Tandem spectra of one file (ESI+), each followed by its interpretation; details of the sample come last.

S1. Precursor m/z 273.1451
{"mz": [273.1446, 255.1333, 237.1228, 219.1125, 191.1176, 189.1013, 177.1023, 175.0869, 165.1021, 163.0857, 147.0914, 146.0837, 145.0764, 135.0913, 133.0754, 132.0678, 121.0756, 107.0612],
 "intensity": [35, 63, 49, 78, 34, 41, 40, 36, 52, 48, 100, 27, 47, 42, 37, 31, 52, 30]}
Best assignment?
Ion C12H21N2O5+, likely [M+H]+ of C12H20N2O5; structure open. Likely class: Diazines. RT 2.0 min.
Structure candidates for C12H20N2O5 [M+H]+, most likely first: 4-[5-(3,4-dihydroxybutyl)pyrazin-2-yl]butane-1,2,3-triol, OCC(O)CCc1cnc(CC(O)C(O)CO)cn1: 0.18; not listed: 0.82

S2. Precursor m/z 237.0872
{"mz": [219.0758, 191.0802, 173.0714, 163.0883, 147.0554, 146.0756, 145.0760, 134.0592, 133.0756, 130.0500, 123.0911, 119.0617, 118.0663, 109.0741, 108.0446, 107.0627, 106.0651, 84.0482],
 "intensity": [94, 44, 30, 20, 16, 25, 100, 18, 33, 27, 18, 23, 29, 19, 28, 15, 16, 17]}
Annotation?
The ion is C11H13N2O4+. RT 0.7 min.

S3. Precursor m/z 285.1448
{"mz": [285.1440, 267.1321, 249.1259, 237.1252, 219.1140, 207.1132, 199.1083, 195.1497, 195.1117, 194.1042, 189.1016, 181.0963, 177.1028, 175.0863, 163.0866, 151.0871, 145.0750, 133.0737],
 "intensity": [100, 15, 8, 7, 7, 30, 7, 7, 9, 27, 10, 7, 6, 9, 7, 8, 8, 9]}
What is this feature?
Ion C13H21N2O5+, likely [M+H]+ of C13H20N2O5; structure open. RT 2.0 min.

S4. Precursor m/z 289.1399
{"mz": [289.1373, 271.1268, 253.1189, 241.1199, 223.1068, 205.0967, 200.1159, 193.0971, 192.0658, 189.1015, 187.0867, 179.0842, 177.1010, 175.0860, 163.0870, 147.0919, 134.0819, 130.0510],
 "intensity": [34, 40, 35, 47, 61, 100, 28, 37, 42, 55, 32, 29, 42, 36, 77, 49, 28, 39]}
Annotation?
Ion C12H21N2O6+, likely [M+H]+ of C12H20N2O6; structure open. RT 0.6 min.

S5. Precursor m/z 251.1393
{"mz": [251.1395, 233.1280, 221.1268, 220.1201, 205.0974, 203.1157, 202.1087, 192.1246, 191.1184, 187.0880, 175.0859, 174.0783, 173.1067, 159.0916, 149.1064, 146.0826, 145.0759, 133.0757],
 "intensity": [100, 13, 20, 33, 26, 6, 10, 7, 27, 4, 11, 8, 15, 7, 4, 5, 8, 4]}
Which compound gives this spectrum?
Ion C13H19N2O3+, likely [M+H]+ of C13H18N2O3; structure open. RT 1.1 min.

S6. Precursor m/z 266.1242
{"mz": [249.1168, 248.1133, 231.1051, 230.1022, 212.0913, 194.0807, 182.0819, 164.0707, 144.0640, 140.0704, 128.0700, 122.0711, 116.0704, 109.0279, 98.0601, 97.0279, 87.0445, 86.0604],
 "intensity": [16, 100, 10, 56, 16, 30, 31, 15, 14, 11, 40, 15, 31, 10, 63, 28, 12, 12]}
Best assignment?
Ion C10H20NO7+, likely [M+H]+ of C10H19NO7; structure open. RT 0.3 min.
Structure candidates for C10H19NO7 [M+H]+, most likely first: 1-[(3-carboxypropyl)amino]-1-deoxy-fructofuranose, O=C(O)CCCNCC1(O)OC(CO)C(O)C1O: 0.30; O=C(O)CCCNCC1(O)OCC(O)C(O)C1O: 0.09; O=C(O)CCCNC1C(O)OC(CO)C(O)C1O: 0.06; O=C(O)CCCNCC(=O)C(O)C(O)C(O)CO: 0.04; O=C(O)CCCNCC1OC(O)(CO)C(O)C1O: 0.03; not listed: 0.48

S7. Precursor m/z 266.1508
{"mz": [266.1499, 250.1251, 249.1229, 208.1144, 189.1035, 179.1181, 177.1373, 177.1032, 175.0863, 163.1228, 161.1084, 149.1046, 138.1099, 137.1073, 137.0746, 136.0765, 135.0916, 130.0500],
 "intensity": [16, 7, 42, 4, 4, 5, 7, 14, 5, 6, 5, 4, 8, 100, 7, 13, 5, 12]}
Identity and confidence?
Ion C13H20N3O3+, likely [M+H]+ of C13H19N3O3; structure open. Likely class: Carboxylic acids and derivatives. RT 1.1 min.

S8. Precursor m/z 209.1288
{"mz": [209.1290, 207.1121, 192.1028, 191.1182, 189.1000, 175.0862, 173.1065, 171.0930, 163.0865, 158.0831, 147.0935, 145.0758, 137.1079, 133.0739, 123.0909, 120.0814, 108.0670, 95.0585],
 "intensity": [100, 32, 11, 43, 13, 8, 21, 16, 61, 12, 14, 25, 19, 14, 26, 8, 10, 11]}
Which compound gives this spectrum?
Best ion formula, uncertain: C11H17N2O2+. RT 0.9 min.

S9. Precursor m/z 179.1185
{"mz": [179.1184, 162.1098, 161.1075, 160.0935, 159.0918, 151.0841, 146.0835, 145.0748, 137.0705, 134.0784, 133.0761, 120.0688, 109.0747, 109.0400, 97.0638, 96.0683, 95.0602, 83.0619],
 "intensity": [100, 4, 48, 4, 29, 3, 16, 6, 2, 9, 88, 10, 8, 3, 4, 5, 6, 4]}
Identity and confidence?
The ion is C10H15N2O+. RT 1.4 min.

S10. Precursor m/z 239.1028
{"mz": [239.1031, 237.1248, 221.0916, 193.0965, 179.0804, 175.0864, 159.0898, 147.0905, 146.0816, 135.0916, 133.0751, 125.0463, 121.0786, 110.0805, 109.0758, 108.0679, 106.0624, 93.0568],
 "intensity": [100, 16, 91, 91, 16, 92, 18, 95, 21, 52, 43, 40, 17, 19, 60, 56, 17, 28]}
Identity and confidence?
Ion C11H15N2O4+, likely [M+H]+ of C11H14N2O4; structure open. RT 1.8 min.

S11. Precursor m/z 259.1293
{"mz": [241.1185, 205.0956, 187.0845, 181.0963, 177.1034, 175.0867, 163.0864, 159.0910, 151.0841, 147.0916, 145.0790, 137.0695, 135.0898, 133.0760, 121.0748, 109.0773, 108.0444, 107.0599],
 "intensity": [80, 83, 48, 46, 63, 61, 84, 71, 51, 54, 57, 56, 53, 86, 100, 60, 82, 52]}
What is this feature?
Ion C11H19N2O5+, likely [M+H]+ of C11H18N2O5; structure open. RT 1.3 min.

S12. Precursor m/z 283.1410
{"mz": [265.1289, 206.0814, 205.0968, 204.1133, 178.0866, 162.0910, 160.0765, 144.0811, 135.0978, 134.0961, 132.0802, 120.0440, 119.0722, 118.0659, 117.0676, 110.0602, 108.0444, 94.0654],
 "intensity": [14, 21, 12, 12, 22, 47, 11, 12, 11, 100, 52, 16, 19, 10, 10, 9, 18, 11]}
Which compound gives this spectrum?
Ion C12H19N4O4+, likely [M+H]+ of C12H18N4O4; structure open. RT 1.6 min.

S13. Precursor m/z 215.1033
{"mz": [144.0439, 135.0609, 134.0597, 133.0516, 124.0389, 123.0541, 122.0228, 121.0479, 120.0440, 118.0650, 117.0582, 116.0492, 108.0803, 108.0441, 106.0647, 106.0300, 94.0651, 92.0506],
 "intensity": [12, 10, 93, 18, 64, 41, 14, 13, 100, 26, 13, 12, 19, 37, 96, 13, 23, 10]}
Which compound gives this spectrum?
Ion C9H15N2O4+, likely [M+H]+ of C9H14N2O4; structure open. RT 0.6 min.

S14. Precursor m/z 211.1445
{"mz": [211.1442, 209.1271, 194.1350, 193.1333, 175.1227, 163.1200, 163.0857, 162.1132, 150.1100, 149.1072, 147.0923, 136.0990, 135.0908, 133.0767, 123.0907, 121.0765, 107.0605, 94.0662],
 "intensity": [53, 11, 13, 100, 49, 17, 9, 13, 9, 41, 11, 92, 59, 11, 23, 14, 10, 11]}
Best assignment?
Ion C11H19N2O2+, likely [M+H]+ of C11H18N2O2; structure open. RT 1.5 min.

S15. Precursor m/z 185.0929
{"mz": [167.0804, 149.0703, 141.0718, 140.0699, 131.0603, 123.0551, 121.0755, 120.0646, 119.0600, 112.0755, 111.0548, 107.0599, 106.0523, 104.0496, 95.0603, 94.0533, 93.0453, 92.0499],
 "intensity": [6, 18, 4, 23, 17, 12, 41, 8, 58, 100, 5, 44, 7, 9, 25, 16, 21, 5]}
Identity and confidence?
Ion C8H13N2O3+, likely [M+H]+ of C8H12N2O3; structure open. RT 0.8 min.
Structure candidates for C8H12N2O3 [M+H]+, most likely first: 4-pyrazin-2-ylbutane-1,2,3-triol, OCC(O)C(O)Cc1cnccn1: 0.49; 3-[3-(hydroxymethyl)pyrazin-2-yl]propane-1,2-diol, OCc1nccnc1CC(O)CO: 0.04; not listed: 0.47

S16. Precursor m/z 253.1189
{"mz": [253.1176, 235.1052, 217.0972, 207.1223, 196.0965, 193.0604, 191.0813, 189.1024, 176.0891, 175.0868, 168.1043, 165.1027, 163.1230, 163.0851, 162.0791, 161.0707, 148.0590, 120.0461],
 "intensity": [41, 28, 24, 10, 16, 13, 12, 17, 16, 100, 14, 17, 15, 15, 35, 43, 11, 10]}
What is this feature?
Ion C12H17N2O4+, likely [M+H]+ of C12H16N2O4; structure open. RT 2.1 min.

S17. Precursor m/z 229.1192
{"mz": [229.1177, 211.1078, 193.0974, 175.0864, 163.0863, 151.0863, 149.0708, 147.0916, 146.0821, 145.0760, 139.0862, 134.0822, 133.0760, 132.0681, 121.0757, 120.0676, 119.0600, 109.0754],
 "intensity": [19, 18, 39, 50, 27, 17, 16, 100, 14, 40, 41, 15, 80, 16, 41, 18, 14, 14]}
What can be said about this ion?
Ion C10H17N2O4+, likely [M+H]+ of C10H16N2O4; structure open. Likely class: Diazines. RT 1.4 min.

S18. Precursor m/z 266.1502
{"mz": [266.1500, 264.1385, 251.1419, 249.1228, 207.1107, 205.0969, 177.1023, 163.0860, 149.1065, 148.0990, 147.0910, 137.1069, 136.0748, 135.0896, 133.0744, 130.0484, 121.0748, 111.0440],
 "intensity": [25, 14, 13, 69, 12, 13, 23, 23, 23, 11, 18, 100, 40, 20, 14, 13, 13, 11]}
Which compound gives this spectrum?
Best ion formula, uncertain: C13H20N3O3+. RT 1.1 min.

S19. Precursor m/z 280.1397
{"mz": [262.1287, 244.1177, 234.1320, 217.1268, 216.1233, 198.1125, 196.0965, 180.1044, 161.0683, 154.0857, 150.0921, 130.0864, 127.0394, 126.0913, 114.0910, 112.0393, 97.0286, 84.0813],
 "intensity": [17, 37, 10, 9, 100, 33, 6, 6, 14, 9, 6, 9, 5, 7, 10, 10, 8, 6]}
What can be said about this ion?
Ion C11H22NO7+, likely [M+H]+ of C11H21NO7; structure open. Likely class: Carboxylic acids and derivatives. RT 0.4 min.
Structure candidates for C11H21NO7 [M+H]+, most likely first: CC(C)C(NCC(=O)C(O)C(O)C(O)CO)C(=O)O: 0.22; N-(1-Deoxy-1-fructosyl)valine, CC(C)C(NCC1(O)OC(CO)C(O)C1O)C(=O)O: 0.20; N-(1-deoxy-fructopyranos-1-yl)-valine betaine, CC(C)C(NCC1(O)OCC(O)C(O)C1O)C(=O)O: 0.19; CC(C)C(NC(C=O)C(O)C(O)C(O)CO)C(=O)O: 0.08; not listed: 0.31

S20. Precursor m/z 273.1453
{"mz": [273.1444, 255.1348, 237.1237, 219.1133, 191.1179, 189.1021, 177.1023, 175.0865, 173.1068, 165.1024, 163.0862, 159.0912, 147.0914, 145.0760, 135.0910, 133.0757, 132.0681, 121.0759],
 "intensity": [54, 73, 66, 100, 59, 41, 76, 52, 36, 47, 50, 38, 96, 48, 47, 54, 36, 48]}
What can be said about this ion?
Ion C12H21N2O5+, likely [M+H]+ of C12H20N2O5; structure open. Likely class: Diazines. RT 2.0 min.
Structure candidates for C12H20N2O5 [M+H]+, most likely first: 4-[5-(3,4-dihydroxybutyl)pyrazin-2-yl]butane-1,2,3-triol, OCC(O)CCc1cnc(CC(O)C(O)CO)cn1: 0.18; not listed: 0.82

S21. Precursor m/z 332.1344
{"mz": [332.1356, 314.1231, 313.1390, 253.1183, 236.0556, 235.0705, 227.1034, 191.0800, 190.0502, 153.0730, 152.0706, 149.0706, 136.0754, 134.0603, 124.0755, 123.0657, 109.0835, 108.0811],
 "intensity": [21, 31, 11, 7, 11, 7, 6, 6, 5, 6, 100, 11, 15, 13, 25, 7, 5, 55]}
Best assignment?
Ion C14H22NO8+, likely [M+H]+ of C14H21NO8; structure open. RT 0.7 min.
Structure candidates for C14H21NO8 [M+H]+, most likely first: Cc1ncc(COCC2OC(O)C(O)C(O)C2O)c(CO)c1O: 0.07; Pyridoxine + O-Hex, Cc1ncc(COC2OC(CO)C(O)C(O)C2O)c(CO)c1O: 0.04; not listed: 0.89

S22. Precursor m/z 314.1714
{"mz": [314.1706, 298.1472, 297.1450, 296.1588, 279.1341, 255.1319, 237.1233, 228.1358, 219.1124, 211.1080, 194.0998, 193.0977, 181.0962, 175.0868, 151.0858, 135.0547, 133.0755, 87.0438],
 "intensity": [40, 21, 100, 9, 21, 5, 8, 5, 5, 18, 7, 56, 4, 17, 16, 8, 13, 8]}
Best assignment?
Ion C14H24N3O5+, likely [M+NH4]+ of C14H20N2O5; structure open. RT 1.0 min.

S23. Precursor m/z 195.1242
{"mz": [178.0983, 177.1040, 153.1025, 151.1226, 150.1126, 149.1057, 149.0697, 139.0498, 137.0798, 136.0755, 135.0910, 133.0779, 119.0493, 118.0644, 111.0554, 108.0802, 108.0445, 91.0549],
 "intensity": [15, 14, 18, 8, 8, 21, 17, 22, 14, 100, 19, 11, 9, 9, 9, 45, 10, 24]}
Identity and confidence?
Best ion formula, uncertain: C9H15N4O+. RT 0.8 min.

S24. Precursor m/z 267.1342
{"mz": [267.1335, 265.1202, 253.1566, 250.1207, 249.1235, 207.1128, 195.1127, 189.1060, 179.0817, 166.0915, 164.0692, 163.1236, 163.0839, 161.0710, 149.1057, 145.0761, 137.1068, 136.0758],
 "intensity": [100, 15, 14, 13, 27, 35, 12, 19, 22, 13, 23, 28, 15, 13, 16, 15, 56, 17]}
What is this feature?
The ion is C13H19N2O4+. Another ion of the same compound would help confirm this. RT 2.0 min.

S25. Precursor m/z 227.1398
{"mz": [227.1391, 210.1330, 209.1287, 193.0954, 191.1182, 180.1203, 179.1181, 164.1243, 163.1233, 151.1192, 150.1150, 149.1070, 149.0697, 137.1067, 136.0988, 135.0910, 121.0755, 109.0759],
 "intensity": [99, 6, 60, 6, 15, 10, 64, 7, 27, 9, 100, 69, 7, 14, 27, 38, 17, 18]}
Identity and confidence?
Ion C11H19N2O3+, likely [M+H]+ of C11H18N2O3; structure open. RT 0.5 min.

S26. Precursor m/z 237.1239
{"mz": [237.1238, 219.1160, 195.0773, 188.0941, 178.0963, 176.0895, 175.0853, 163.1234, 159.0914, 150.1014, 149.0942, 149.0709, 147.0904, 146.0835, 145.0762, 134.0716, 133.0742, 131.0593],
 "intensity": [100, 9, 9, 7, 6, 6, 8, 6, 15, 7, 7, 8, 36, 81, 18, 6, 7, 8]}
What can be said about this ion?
The ion is C12H17N2O3+. RT 1.5 min.

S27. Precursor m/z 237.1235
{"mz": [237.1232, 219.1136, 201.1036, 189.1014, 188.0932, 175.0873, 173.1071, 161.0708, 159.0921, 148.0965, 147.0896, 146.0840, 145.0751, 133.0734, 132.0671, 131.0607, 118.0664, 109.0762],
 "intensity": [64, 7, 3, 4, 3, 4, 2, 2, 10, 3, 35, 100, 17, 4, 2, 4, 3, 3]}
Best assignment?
The ion is C12H17N2O3+. RT 1.5 min.

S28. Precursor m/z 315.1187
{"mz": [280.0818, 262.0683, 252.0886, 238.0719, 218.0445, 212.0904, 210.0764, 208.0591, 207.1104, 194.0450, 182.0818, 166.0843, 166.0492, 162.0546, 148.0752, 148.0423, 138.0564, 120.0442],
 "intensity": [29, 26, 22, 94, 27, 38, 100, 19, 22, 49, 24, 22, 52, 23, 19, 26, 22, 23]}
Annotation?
The ion is C13H19N2O7+. RT 1.3 min.

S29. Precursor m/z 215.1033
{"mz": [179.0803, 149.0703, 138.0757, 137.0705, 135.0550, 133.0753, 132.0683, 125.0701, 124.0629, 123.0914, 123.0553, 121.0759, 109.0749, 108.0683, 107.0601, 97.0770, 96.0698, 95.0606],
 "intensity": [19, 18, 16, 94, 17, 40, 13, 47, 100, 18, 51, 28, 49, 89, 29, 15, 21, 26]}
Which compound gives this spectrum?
Ion C9H15N2O4+, likely [M+H]+ of C9H14N2O4; structure open. RT 0.8 min.
Structure candidates for C9H14N2O4 [M+H]+, most likely first: 1-(6-methylpyrazin-2-yl)butane-1,2,3,4-tetrol, Cc1cncc(C(O)C(O)C(O)CO)n1: 0.21; 1-(5-methylpyrazin-2-yl)butane-1,2,3,4-tetrol, Cc1cnc(C(O)C(O)C(O)CO)cn1: 0.11; not listed: 0.68

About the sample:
Sample origin: Solanum tuberosum
Acquired on: maXis Impact
Study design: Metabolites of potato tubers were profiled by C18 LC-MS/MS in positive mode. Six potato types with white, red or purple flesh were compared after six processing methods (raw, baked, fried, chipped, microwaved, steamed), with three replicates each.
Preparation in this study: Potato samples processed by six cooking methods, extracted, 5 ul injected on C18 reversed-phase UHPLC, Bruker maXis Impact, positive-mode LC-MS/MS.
Strain: Mountain Rose
Material: potato tuber
Flesh color: Red
Method: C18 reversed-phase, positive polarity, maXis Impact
Treatment: Chips
Dataset: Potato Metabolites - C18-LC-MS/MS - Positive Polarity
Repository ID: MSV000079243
